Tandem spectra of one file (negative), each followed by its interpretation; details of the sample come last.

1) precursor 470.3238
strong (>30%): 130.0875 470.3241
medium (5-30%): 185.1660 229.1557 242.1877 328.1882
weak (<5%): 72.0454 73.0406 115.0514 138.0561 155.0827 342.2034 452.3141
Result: Ion formula C24H44N3O6-; adduct and structure open. Confidence 0.99.
Fragment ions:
72.0454: C3H6NO-
73.0406: C2H5N2O-
115.0514: C4H7N2O2-
130.0875: C6H12NO2-
138.0561: C7H8NO2-
155.0827: C7H11N2O2-
185.1660: C10H21N2O-
229.1557: C11H21N2O3-
242.1877: C12H24N3O2-
328.1882: C15H26N3O5- loss of C9H18O
342.2034: C16H28N3O5- loss of C8H16O
452.3141: C24H42N3O5- loss of H2O
470.3241: C24H44N3O6- (precursor)

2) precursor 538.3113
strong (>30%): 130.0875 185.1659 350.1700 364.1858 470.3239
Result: Ion formula C25H45N3NaO8-; adduct and structure open. This ion alone may not settle the call. Confidence 0.92.
Fragment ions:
130.0875: C6H12NO2-
185.1659: C10H21N2O-
350.1700: C15H25N3NaO5- loss of C10H20O3
364.1858: C16H27N3NaO5- loss of C9H18O3
470.3239: C24H44N3O6- loss of CHNaO2

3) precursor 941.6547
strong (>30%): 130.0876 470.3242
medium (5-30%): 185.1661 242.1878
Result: Ion formula C48H89N6O12-; adduct and structure open. This ion alone may not settle the call. Confidence 0.95.
Fragment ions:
130.0876: C6H12NO2-
185.1661: C10H21N2O-
242.1878: C12H24N3O2-
470.3242: C24H44N3O6-

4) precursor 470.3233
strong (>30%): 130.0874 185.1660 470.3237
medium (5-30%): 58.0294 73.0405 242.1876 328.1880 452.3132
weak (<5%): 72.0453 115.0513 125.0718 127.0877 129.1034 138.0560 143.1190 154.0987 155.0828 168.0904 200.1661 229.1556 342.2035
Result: Ion formula C24H44N3O6-; adduct and structure open. Confidence 0.99.
Fragment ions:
58.0294: C2H4NO-
72.0453: C3H6NO-
73.0405: C2H5N2O-
115.0513: C4H7N2O2-
129.1034: C6H13N2O-
130.0874: C6H12NO2-
138.0560: C7H8NO2-
143.1190: C7H15N2O-
155.0828: C7H11N2O2-
185.1660: C10H21N2O-
229.1556: C11H21N2O3-
242.1876: C12H24N3O2-
328.1880: C15H26N3O5- loss of C9H18O
342.2035: C16H28N3O5- loss of C8H16O
452.3132: C24H42N3O5- loss of H2O
470.3237: C24H44N3O6- (precursor)

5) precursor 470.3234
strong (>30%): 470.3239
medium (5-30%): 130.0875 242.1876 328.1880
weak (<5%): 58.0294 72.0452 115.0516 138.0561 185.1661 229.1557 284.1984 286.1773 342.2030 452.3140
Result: Ion formula C24H44N3O6-; adduct and structure open. Confidence 0.99.
Fragment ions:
58.0294: C2H4NO-
115.0516: C4H7N2O2-
130.0875: C6H12NO2-
138.0561: C7H8NO2-
185.1661: C10H21N2O-
229.1557: C11H21N2O3-
242.1876: C12H24N3O2-
286.1773: C13H24N3O4- loss of C11H20O2
328.1880: C15H26N3O5- loss of C9H18O
342.2030: C16H28N3O5- loss of C8H16O
452.3140: C24H42N3O5- loss of H2O
470.3239: C24H44N3O6- (precursor)

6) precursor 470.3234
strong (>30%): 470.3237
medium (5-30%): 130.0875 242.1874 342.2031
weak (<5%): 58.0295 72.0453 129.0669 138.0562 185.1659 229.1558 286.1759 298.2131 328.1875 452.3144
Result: Ion formula C24H44N3O6-; adduct and structure open. Confidence 0.99.
Fragment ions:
58.0295: C2H4NO-
72.0453: C3H6NO-
130.0875: C6H12NO2-
138.0562: C7H8NO2-
185.1659: C10H21N2O-
229.1558: C11H21N2O3-
242.1874: C12H24N3O2-
328.1875: C15H26N3O5- loss of C9H18O
342.2031: C16H28N3O5- loss of C8H16O
452.3144: C24H42N3O5- loss of H2O
470.3237: C24H44N3O6- (precursor)

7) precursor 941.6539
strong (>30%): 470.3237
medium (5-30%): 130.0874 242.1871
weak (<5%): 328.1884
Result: Ion formula C48H89N6O12-; adduct and structure open. This ion alone may not settle the call. Confidence 0.93.
Fragment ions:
130.0874: C6H12NO2-
242.1871: C12H24N3O2-
470.3237: C24H44N3O6-

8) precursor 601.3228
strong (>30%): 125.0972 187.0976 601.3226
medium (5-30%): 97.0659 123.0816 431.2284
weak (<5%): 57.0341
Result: Ion formula C30H49O12-; adduct and structure open. Class: Glycerolipids. Confidence 1.00.
Fragment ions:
57.0341: C3H5O-
97.0659: C6H9O-
123.0816: C8H11O-
125.0972: C8H13O-
187.0976: C9H15O4-
431.2284: C21H35O9- loss of C9H14O3
601.3226: C30H49O12- (precursor)

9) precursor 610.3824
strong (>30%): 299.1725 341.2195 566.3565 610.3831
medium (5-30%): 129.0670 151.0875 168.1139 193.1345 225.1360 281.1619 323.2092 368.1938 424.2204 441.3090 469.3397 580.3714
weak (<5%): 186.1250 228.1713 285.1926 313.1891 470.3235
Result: Ion C30H52N5O8-, likely [M-H]- of C30H53N5O8; structure open. Confidence 0.98.
Fragment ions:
129.0670: C5H9N2O2-
151.0875: C8H11N2O-
168.1139: C8H14N3O-
186.1250: C8H16N3O2-
193.1345: C11H17N2O-
225.1360: C10H17N4O2-
228.1713: C11H22N3O2-
281.1619: C13H21N4O3-
285.1926: C13H25N4O3-
299.1725: C13H23N4O4-
313.1891: C14H25N4O4-
323.2092: C16H27N4O3-
341.2195: C16H29N4O4-
368.1938: C16H26N5O5-
424.2204: C19H30N5O6- loss of C11H22O2
441.3090: C22H41N4O5- loss of C8H11NO3
469.3397: C24H45N4O5- loss of C6H7NO3
470.3235: C24H44N3O6- loss of C6H8N2O2
566.3565: C28H48N5O7- loss of C2H4O
580.3714: C29H50N5O7- loss of CH2O
610.3831: C30H52N5O8- (precursor)

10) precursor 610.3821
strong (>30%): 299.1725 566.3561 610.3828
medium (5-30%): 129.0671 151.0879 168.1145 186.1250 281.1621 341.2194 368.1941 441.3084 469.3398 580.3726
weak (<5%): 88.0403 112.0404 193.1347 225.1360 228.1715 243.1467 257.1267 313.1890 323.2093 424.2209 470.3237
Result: Ion C30H52N5O8-, likely [M-H]- of C30H53N5O8; structure open. Confidence 0.98.
Fragment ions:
88.0403: C3H6NO2-
112.0404: C5H6NO2-
129.0671: C5H9N2O2-
151.0879: C8H11N2O-
168.1145: C8H14N3O-
186.1250: C8H16N3O2-
193.1347: C11H17N2O-
225.1360: C10H17N4O2-
228.1715: C11H22N3O2-
281.1621: C13H21N4O3-
299.1725: C13H23N4O4-
313.1890: C14H25N4O4-
323.2093: C16H27N4O3-
341.2194: C16H29N4O4-
368.1941: C16H26N5O5-
424.2209: C19H30N5O6- loss of C11H22O2
441.3084: C22H41N4O5- loss of C8H11NO3
469.3398: C24H45N4O5- loss of C6H7NO3
470.3237: C24H44N3O6- loss of C6H8N2O2
566.3561: C28H48N5O7- loss of C2H4O
580.3726: C29H50N5O7- loss of CH2O
610.3828: C30H52N5O8- (precursor)

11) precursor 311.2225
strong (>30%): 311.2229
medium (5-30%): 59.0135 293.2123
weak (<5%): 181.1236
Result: Ion C18H31O4-, likely [M-H]- of C18H32O4; structure open. Confidence 0.98.
Fragment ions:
59.0135: C2H3O2-
181.1236: C11H17O2- loss of C7H14O2
293.2123: C18H29O3- loss of H2O
311.2229: C18H31O4- (precursor)

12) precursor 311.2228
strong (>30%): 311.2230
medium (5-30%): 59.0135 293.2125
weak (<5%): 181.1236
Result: Ion C18H31O4-, likely [M-H]- of C18H32O4; structure open. Confidence 0.91.
Candidates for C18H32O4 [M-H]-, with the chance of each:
Seimatopolide B, CCCCCCCCCC1CCC(O)C=CC(O)CC(=O)O1 (0.14)
not listed (0.86)
Fragment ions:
59.0135: C2H3O2-
181.1236: C11H17O2- loss of C7H14O2
293.2125: C18H29O3- loss of H2O
311.2230: C18H31O4- (precursor)

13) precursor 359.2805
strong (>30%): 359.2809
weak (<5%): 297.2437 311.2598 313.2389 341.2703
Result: Ion C20H39O5-, likely [M-H]- of C20H40O5; structure open. Confidence 0.99.
Candidates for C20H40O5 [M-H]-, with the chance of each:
18,19,20-trihydroxyicosanoic acid, O=C(O)CCCCCCCCCCCCCCCCC(O)C(O)CO (0.20)
O=C(O)CCCCCCCCCCCCCCCC(O)C(O)CCO (in silico) (0.04)
CC(CCCC(C)CCCC(C)(O)C(O)CO)CCCC(C)C(=O)O (in silico) (0.04)
not listed (0.72)
Fragment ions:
297.2437: C18H33O3- loss of C2H6O2
311.2598: C19H35O3- loss of CH4O2
313.2389: C18H33O4- loss of C2H6O
341.2703: C20H37O4- loss of H2O
359.2809: C20H39O5- (precursor)

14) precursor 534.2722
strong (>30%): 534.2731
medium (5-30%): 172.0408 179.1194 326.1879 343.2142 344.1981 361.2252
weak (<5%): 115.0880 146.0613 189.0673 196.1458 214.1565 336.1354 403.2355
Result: Ion C29H36N5O5-, likely [M-H]- of C29H37N5O5; structure open. Confidence 0.97.
Fragment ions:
115.0880: C5H11N2O-
146.0613: C9H8NO-
172.0408: C10H6NO2-
179.1194: C10H15N2O-
189.0673: C10H9N2O2-
196.1458: C10H18N3O-
214.1565: C10H20N3O2-
326.1879: C19H24N3O2-
336.1354: C19H18N3O3- loss of C10H18N2O2
343.2142: C19H27N4O2- loss of C10H9NO3
344.1981: C19H26N3O3- loss of C10H10N2O2
361.2252: C19H29N4O3- loss of C10H7NO2
403.2355: C21H31N4O4- loss of C8H5NO
534.2731: C29H36N5O5- (precursor)

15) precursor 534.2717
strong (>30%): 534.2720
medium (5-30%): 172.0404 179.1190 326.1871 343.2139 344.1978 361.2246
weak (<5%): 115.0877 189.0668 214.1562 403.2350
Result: Ion C29H36N5O5-, likely [M-H]- of C29H37N5O5; structure open. Confidence 0.97.
Fragment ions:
115.0877: C5H11N2O-
172.0404: C10H6NO2-
179.1190: C10H15N2O-
189.0668: C10H9N2O2-
214.1562: C10H20N3O2-
326.1871: C19H24N3O2-
343.2139: C19H27N4O2- loss of C10H9NO3
344.1978: C19H26N3O3- loss of C10H10N2O2
361.2246: C19H29N4O3- loss of C10H7NO2
403.2350: C21H31N4O4- loss of C8H5NO
534.2720: C29H36N5O5- (precursor)

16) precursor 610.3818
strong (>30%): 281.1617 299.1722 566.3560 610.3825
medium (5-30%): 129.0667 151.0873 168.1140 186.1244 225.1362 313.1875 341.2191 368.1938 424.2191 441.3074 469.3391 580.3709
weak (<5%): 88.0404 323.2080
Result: Ion C30H52N5O8-, likely [M-H]- of C30H53N5O8; structure open. Confidence 0.98.
Fragment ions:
88.0404: C3H6NO2-
129.0667: C5H9N2O2-
151.0873: C8H11N2O-
168.1140: C8H14N3O-
186.1244: C8H16N3O2-
225.1362: C10H17N4O2-
323.2080: C15H31O7-
368.1938: C16H26N5O5-
441.3074: C22H41N4O5- loss of C8H11NO3
469.3391: C24H45N4O5- loss of C6H7NO3
566.3560: C28H48N5O7- loss of C2H4O
580.3709: C29H50N5O7- loss of CH2O
610.3825: C30H52N5O8- (precursor)

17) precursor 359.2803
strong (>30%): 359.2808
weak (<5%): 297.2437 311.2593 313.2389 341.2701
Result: Ion C20H39O5-, likely [M-H]- of C20H40O5; structure open. Confidence 0.99.
Candidates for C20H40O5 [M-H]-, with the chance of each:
18,19,20-trihydroxyicosanoic acid, O=C(O)CCCCCCCCCCCCCCCCC(O)C(O)CO (0.20)
O=C(O)CCCCCCCCCCCCCCCC(O)C(O)CCO (in silico) (0.04)
CC(CCCC(C)CCCC(C)(O)C(O)CO)CCCC(C)C(=O)O (in silico) (0.04)
not listed (0.72)
Fragment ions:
297.2437: C18H33O3- loss of C2H6O2
311.2593: C19H35O3- loss of CH4O2
313.2389: C18H33O4- loss of C2H6O
341.2701: C20H37O4- loss of H2O
359.2808: C20H39O5- (precursor)

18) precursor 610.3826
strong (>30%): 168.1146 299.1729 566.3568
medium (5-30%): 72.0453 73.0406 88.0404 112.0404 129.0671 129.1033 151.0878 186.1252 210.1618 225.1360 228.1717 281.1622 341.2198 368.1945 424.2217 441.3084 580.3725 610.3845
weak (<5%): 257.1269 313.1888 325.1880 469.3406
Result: Ion C30H52N5O8-, likely [M-H]- of C30H53N5O8; structure open. Confidence 0.97.
Fragment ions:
72.0453: C3H6NO-
73.0406: C2H5N2O-
88.0404: C3H6NO2-
112.0404: C5H6NO2-
129.0671: C5H9N2O2-
129.1033: C6H13N2O-
151.0878: C8H11N2O-
168.1146: C8H14N3O-
186.1252: C8H16N3O2-
210.1618: C11H20N3O-
225.1360: C10H17N4O2-
228.1717: C11H22N3O2-
281.1622: C13H21N4O3-
299.1729: C13H23N4O4-
313.1888: C14H25N4O4-
341.2198: C16H29N4O4-
368.1945: C16H26N5O5-
441.3084: C22H41N4O5- loss of C8H11NO3
469.3406: C24H45N4O5- loss of C6H7NO3
566.3568: C28H48N5O7- loss of C2H4O
580.3725: C29H50N5O7- loss of CH2O
610.3845: C30H52N5O8- (precursor)
